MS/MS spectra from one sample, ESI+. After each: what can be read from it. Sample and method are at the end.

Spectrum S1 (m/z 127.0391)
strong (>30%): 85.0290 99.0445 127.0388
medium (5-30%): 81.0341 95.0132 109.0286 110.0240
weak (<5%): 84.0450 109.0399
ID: Assigned ions: 109.0286 C6H5O2+, 99.0445 C5H7O2+, 85.0290 C4H5O2+, 81.0341 C5H5O+. Ion formula C6H7O3+; adduct and structure open. Retention time: 359 s.

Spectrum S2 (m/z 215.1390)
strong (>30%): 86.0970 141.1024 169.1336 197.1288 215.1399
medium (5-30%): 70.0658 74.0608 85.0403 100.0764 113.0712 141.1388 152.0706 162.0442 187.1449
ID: Fragments: 169.1336 C9H17N2O+, 141.1024 C7H13N2O+. Ion C10H19N2O3+, likely [M+H]+ of C10H18N2O3; structure open. Retention time: 394 s.
Possible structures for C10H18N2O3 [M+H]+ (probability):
- CC(C)CC1NC(=O)C(C(C)O)NC1=O: 0.23
- 3-butan-2-yl-6-(1-hydroxyethyl)piperazine-2,5-dione, CCC(C)C1NC(=O)C(C(C)O)NC1=O (in silico): 0.10
- CC(C)CC1NC(C(C)C(=O)O)NC1=O: 0.03
- not listed: 0.64

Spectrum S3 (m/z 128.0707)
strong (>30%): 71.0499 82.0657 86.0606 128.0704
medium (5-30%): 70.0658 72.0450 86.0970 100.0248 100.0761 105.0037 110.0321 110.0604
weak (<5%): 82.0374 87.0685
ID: Fragment formulas: 86.0606 C4H8NO+, 71.0499 C4H7O+. Ion formula C6H10NO2+; adduct and structure open. Retention time: 385 s.

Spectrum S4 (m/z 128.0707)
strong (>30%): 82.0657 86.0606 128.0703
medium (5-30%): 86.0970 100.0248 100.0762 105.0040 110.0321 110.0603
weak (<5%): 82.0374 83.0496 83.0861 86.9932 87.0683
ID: Fragment formulas: 86.0606 C4H8NO+, 82.0657 C5H8N+. Ion formula C6H10NO2+; adduct and structure open. Retention time: 412 s.

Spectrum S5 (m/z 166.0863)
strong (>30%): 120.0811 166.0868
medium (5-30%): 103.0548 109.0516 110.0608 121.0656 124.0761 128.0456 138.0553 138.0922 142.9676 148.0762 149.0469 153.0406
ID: Fragment formulas: 148.0762 C9H10NO+, 120.0811 C8H10N+. Ion C9H12NO2+, likely [M+H]+ of C9H11NO2; structure open. Retention time: 353 s.
Possible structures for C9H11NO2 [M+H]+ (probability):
- Phenylalanine, NC(Cc1ccccc1)C(=O)O: 0.44
- not listed: 0.56

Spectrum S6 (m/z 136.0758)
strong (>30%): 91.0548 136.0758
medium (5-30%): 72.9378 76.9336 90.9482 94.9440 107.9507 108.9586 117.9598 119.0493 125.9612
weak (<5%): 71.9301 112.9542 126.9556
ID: Ion formula C8H10NO+; adduct and structure open. Retention time: 387 s.

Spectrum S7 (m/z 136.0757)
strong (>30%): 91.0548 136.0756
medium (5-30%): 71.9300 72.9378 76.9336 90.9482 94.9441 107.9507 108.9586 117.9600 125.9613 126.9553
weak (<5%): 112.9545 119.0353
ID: Ion formula C8H10NO+; adduct and structure open. Retention time: 411 s.

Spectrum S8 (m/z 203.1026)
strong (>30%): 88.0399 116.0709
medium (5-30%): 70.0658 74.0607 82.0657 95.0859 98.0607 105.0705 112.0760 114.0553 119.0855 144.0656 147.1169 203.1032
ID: Main product ions: 116.0709 C5H10NO2+, 88.0399 C3H6NO2+, 74.0607 C3H8NO+. Ion formula C8H15N2O4+; adduct and structure open. Retention time: 382 s.

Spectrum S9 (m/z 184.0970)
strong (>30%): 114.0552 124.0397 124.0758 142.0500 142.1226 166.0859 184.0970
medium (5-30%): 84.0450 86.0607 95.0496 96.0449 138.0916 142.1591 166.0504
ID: Fragment formulas: 142.0500 C6H8NO3+, 124.0758 C7H10NO+. Ion formula C9H14NO3+; adduct and structure open. Retention time: 388 s.

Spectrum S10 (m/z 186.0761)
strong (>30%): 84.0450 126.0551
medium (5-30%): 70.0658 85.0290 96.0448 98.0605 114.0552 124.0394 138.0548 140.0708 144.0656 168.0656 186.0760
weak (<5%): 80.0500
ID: Peaks explained: 126.0551 C6H8NO2+, 84.0450 C4H6NO+. Ion formula C8H12NO4+; adduct and structure open. Retention time: 374 s.

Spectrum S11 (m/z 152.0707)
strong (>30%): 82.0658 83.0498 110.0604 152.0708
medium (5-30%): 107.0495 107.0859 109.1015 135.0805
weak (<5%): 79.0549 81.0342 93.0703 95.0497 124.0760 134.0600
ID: Ion formula C8H10NO2+; adduct and structure open. Retention time: 397 s.

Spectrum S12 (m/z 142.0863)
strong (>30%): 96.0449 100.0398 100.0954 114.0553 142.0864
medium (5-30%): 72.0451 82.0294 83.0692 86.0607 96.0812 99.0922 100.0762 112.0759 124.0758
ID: Main product ions: 100.0398 C4H6NO2+, 96.0449 C5H6NO+. Ion formula C7H12NO2+; adduct and structure open. Retention time: 353 s.

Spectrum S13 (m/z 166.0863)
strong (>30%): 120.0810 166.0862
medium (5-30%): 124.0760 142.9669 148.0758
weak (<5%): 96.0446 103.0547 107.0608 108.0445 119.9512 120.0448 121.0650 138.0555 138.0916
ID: Fragments: 148.0758 C9H10NO+, 138.0555 C7H8NO2+, 124.0760 C7H10NO+, 120.0810 C8H10N+. Ion C9H12NO2+, likely [M+H]+ of C9H11NO2; structure open. Retention time: 378 s.
Possible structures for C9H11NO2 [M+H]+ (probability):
- Phenylalanine, NC(Cc1ccccc1)C(=O)O: 0.44
- not listed: 0.56

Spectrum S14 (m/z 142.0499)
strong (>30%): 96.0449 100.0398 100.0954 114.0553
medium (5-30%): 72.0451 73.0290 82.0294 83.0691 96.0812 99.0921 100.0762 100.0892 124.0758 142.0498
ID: Peaks explained: 114.0553 C5H8NO2+, 100.0398 C4H6NO2+, 96.0449 C5H6NO+, 82.0294 C4H4NO+, 73.0290 C3H5O2+, 72.0451 C3H6NO+. Ion formula C6H8NO3+; adduct and structure open. Retention time: 352 s.

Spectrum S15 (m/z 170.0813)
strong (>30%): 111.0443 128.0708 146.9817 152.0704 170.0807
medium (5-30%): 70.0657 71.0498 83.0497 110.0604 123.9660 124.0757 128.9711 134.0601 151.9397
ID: Assigned ions: 152.0704 C8H10NO2+, 128.0708 C6H10NO2+, 111.0443 C6H7O2+. Ion formula C8H12NO3+; adduct and structure open. Retention time: 375 s.

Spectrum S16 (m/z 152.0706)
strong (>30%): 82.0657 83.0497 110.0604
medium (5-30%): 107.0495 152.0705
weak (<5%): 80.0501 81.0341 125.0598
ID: Fragments: 110.0604 C6H8NO+, 107.0495 C7H7O+, 83.0497 C5H7O+, 82.0657 C5H8N+. Ion formula C8H10NO2+; adduct and structure open. Retention time: 372 s.

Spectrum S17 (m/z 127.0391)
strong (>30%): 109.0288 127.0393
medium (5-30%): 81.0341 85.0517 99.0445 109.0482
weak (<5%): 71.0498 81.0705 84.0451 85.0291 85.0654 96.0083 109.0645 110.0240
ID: Assigned ions: 109.0288 C6H5O2+, 99.0445 C5H7O2+, 81.0341 C5H5O+. Ion formula C6H7O3+; adduct and structure open. Retention time: 407 s.

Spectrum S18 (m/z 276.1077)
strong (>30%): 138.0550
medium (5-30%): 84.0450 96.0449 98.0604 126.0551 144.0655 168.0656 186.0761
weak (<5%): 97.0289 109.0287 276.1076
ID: Main product ions: 144.0655 C6H10NO3+, 138.0550 C7H8NO2+. Ion formula C11H18NO7+; adduct and structure open. Class: Organooxygen compounds. Retention time: 367 s.

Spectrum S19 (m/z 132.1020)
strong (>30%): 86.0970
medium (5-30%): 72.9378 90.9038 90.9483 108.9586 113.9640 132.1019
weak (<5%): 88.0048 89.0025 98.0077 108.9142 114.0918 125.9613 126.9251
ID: Ion C6H14NO2+, likely [M+H]+ of C6H13NO2; structure open. Class: Carboxylic acids and derivatives. Retention time: 356 s.
Possible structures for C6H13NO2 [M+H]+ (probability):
- Leucine, CC(C)CC(N)C(=O)O: 0.33
- Isoleucine, CCC(C)C(N)C(=O)O: 0.06
- not listed: 0.61

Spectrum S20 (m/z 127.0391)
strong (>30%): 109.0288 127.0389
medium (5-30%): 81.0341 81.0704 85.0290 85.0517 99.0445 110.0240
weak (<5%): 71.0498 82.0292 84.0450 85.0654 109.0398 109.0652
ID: Main product ions: 109.0288 C6H5O2+, 99.0445 C5H7O2+, 85.0290 C4H5O2+, 81.0341 C5H5O+. Ion formula C6H7O3+; adduct and structure open. Retention time: 383 s.

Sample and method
Organism: Streptomyces scabiei
Mass spectrometer: Q Exactive
Extract: ethyl acetate
Strain: 87.22
Genotype: wild type
Medium: modified YMS agar
Data set: Streptomyces scabiei 87.22 MYMm/YMSm/OBA positive and negative ionization mode
Tags: plant pathogen Streptomyces scabiei
Accession: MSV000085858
